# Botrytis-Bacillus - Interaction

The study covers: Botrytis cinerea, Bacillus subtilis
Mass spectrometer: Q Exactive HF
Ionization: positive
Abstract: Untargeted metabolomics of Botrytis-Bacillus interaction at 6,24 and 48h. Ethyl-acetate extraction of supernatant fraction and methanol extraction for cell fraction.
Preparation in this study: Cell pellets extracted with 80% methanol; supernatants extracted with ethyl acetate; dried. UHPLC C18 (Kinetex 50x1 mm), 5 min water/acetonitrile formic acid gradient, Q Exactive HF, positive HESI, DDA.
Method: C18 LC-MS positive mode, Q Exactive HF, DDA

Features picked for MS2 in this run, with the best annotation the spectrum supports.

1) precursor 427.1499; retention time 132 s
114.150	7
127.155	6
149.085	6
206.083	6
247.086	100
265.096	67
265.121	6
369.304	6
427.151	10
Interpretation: The ion is C22H23N2O7+. Estimated probability 0.92.
Annotated peaks: 247.086 = C16H11N2O+ | 427.151 = precursor

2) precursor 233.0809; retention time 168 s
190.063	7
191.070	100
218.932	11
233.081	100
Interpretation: The ion is C13H13O4+. Estimated probability 0.98.
Annotated peaks: 191.070 = C11H11O3+ (loss of C2H2O) | 233.081 = precursor

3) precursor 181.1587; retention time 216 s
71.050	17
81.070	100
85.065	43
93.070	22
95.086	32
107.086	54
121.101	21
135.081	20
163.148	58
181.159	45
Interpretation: The ion is C12H21O+. Estimated probability 1.00.
Annotated peaks: 71.050 = C4H7O+ | 81.070 = C6H9+ | 85.065 = C5H9O+ (loss of C7H12) | 93.070 = C7H9+ (loss of C5H12O) | 95.086 = C7H11+ (loss of C5H10O) | 107.086 = C8H11+ (loss of C4H10O) | 121.101 = C9H13+ (loss of C3H8O) | 163.148 = C12H19+ (loss of H2O) | 181.159 = precursor

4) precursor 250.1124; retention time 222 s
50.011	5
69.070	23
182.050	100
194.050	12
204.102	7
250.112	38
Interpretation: C11H16N5S+; most likely C11H15N5S as [M+H]+. No structure assigned. Estimated probability 0.97.
Possible structures for C11H15N5S [M+H]+ (probability): N-(3-methylbut-2-enyl)-2-methylsulfanyl-7H-purin-6-amine, CSc1nc(NCC=C(C)C)c2[nH]cnc2n1: 0.22 | not listed: 0.78
Annotated peaks: 69.070 = C5H9+ | 182.050 = C6H8N5S+ (loss of C5H8) | 194.050 = C7H8N5S+ (loss of C4H8) | 250.112 = precursor

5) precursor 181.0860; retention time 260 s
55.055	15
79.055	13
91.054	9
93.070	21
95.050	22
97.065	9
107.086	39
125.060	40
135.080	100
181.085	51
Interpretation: Level 3: related to the [M+H]+ ion of 4-hydroxyphenylacetic acid, O=C(O)Cc1ccc(O)cc1, with +C2H4 (+28.0313 Da). That gives C10H12O3 ([M+H]+). The link is tentative.
Annotated peaks: 55.055 = C4H7+ | 79.055 = C6H7+ | 93.070 = C7H9+ (loss of C3H4O3) | 95.050 = C6H7O+ (loss of C4H6O2) | 97.065 = C6H9O+ (loss of C4H4O2) | 107.086 = C8H11+ (loss of C2H2O3) | 125.060 = C7H9O2+ (loss of C3H4O) | 135.080 = C9H11O+ (loss of CH2O2) | 181.085 = precursor
